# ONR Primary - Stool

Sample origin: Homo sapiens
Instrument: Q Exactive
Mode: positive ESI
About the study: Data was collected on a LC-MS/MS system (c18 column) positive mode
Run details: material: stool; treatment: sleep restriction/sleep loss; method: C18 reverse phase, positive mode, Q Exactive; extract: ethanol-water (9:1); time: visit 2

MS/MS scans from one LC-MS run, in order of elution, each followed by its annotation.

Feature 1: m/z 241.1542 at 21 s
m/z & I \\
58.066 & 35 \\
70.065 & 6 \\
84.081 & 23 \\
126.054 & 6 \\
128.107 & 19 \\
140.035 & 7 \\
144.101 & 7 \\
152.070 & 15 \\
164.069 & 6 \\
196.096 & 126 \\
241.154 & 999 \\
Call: Ion formula C12H21N2O3+; adduct and structure open.
Fragment ions: 58.066 C3H8N+; 70.065 C4H8N+; 84.081 C5H10N+; 126.054 C6H8NO2+; 128.107 C7H14NO+; 140.035 C6H6NO3+; 144.101 C7H14NO2+ loss of C5H7NO; 152.070 C8H10NO2+ loss of C4H11NO; 196.096 C10H14NO3+ loss of C2H7N; 241.154 C12H21N2O3+ (precursor)

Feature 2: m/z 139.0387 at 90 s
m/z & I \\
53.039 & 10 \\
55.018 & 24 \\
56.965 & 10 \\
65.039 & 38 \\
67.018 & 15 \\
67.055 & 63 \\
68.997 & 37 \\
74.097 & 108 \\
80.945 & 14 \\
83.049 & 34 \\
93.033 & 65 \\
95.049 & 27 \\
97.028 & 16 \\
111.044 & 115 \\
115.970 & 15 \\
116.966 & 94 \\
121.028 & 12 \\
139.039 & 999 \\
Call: Ion formula C7H7O3+; adduct and structure open.
Fragment ions: 53.039 C4H5+ loss of C3H2O3; 55.018 C3H3O+ loss of C4H4O2; 65.039 C5H5+ loss of C2H2O3; 67.018 C4H3O+ loss of C3H4O2; 67.055 C5H7+ loss of C2O3; 68.997 C3HO2+ loss of C4H6O; 83.049 C5H7O+ loss of C2O2; 93.033 C6H5O+ loss of CH2O2; 95.049 C6H7O+ loss of CO2; 97.028 C5H5O2+ loss of C2H2O; 111.044 C6H7O2+ loss of CO; 121.028 C7H5O2+ loss of H2O; 139.039 C7H7O3+ (precursor)
Ranked candidates for C7H6O3 [M+H]+: 3,6-dihydroxycyclohepta-2,4,6-trien-1-one, O=c1cc(O)ccc(O)c1: 0.18; O=c1ccc(O)ccc1O (in silico): 0.05; something else: 0.77

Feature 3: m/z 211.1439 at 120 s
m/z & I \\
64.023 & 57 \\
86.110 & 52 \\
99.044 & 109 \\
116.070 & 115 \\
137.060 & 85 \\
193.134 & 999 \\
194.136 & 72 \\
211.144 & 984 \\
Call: Likely formula C11H18N2O2 ([M+H]+, ion C11H19N2O2+).
Fragment ions: 99.044 C5H7O2+; 116.070 C5H10NO2+ loss of C6H9N; 137.060 C8H9O2+ loss of C3H10N2; 193.134 C11H17N2O+ loss of H2O; 211.144 C11H19N2O2+ (precursor)
Ranked candidates for C11H18N2O2 [M+H]+: 8-(1H-imidazol-5-yl)octanoic acid, O=C(O)CCCCCCCc1cnc[nH]1: 0.49; something else: 0.51

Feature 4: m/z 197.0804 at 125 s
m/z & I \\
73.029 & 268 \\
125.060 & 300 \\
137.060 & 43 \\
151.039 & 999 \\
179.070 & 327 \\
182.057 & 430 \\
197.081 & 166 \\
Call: Ion formula C10H13O4+; adduct and structure open.
Fragment ions: 73.029 C3H5O2+; 125.060 C7H9O2+ loss of C3H4O2; 137.060 C8H9O2+ loss of C2H4O2; 151.039 C8H7O3+ loss of C2H6O; 179.070 C10H11O3+ loss of H2O; 182.057 C9H10O4+•; 197.081 C10H13O4+ (precursor)

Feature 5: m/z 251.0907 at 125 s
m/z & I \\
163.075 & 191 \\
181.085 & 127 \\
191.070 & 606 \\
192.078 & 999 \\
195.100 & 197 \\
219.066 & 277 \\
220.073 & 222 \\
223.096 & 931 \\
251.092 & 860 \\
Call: Ion formula C13H15O5+; adduct and structure open.
Fragment ions: 163.075 C10H11O2+ loss of C3H4O3; 181.085 C10H13O3+ loss of C3H2O2; 191.070 C11H11O3+ loss of C2H4O2; 192.078 C11H12O3+•; 219.066 C12H11O4+ loss of CH4O; 220.073 C12H12O4+•; 223.096 C12H15O4+ loss of CO; 251.092 C13H15O5+ (precursor)

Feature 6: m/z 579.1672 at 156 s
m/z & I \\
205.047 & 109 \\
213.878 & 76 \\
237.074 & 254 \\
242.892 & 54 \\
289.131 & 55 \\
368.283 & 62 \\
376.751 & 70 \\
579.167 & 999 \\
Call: Ion formula C25H32NaO14+; adduct and structure open.
Fragment ions: 205.047 C9H10NaO4+; 237.074 C10H14NaO5+; 579.167 C25H32NaO14+ (precursor)

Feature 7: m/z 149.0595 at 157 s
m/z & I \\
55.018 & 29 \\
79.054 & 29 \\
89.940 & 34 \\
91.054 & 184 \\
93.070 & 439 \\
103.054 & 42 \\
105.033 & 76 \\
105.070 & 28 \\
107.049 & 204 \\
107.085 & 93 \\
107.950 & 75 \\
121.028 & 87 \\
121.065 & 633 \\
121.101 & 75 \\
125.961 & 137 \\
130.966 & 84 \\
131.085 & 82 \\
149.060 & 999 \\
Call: Ion formula C9H9O2+; adduct and structure open. May be an in-source fragment.
Fragment ions: 55.018 C3H3O+ loss of C6H6O; 79.054 C6H7+ loss of C3H2O2; 91.054 C7H7+ loss of C2H2O2; 93.070 C7H9+ loss of C2O2; 103.054 C8H7+ loss of CH2O2; 105.033 C7H5O+ loss of C2H4O; 105.070 C8H9+ loss of CO2; 107.049 C7H7O+ loss of C2H2O; 121.028 C7H5O2+ loss of C2H4; 121.065 C8H9O+ loss of CO; 149.060 C9H9O2+ (precursor)

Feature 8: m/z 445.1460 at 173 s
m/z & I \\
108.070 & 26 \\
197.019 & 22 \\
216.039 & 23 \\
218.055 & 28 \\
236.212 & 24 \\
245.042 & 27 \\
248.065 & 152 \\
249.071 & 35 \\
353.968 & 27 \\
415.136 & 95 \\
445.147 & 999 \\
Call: Likely formula C21H26O9 ([M+Na]+, ion C21H26NaO9+).
Fragment ions: 216.039 C10H9NaO4+•; 218.055 C10H11NaO4+•; 245.042 C11H10NaO5+; 248.065 C11H13NaO5+•; 415.136 C20H24NaO8+ loss of CH2O; 445.147 C21H26NaO9+ (precursor)
Ranked candidates for C21H26O9 [M+Na]+: COc1cc(C(O)C(CO)Oc2c(OC)cc(C(=O)CCO)cc2OC)ccc1O: 0.51; something else: 0.49

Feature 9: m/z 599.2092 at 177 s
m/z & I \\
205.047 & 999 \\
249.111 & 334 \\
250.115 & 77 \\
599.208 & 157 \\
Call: Likely formula C29H36O12 ([M+Na]+, ion C29H36NaO12+).
Fragment ions: 205.047 C9H10NaO4+; 249.111 C14H17O4+; 599.208 C29H36NaO12+ (precursor)

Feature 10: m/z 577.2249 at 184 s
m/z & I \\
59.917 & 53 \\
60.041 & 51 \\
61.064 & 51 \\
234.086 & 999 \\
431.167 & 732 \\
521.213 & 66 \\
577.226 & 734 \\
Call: Ion formula C27H38NaO12+; adduct and structure open.
Fragment ions: 234.086 C11H15NaO4+•; 431.167 C21H28NaO8+; 577.226 C27H38NaO12+ (precursor)
Ranked candidates for C27H38O12 [M+Na]+: COc1cc(C(O)C(CO)Oc2c(OC)cc(CCCO)cc2OC)ccc1OC1OC(C)C(O)C(O)C1O: 0.27; COc1cc(C(O)C(CO)Oc2c(CO)cc(CCCO)cc2OC)ccc1OC1OC(C)C(O)C(O)C1O: 0.06; something else: 0.67

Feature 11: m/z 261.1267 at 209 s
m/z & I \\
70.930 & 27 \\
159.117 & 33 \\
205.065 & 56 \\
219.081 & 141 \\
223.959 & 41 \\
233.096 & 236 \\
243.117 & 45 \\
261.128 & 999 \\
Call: Ion formula C19H17O+; adduct and structure open.
Fragment ions: 205.065 C15H9O+ loss of C4H8; 219.081 C16H11O+ loss of C3H6; 233.096 C17H13O+ loss of C2H4; 243.117 C19H15+ loss of H2O; 261.128 C19H17O+ (precursor)

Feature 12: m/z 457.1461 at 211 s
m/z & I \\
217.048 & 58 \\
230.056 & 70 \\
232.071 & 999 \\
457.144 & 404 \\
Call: Likely formula C22H26O9 ([M+Na]+, ion C22H26NaO9+).
Fragment ions: 217.048 C10H10NaO4+; 232.071 C11H13NaO4+•; 457.144 C22H26NaO9+ (precursor)
Ranked candidates for C22H26O9 [M+Na]+: COc1cc(C(=O)C(CO)Oc2c(OC)cc(C=CCO)cc2OC)cc(OC)c1O (in silico): 0.12; COc1cc(C(O)C(CO)Oc2c(OC)cc(C=CCO)cc2OC)cc2c1OCO2 (in silico): 0.05; something else: 0.83
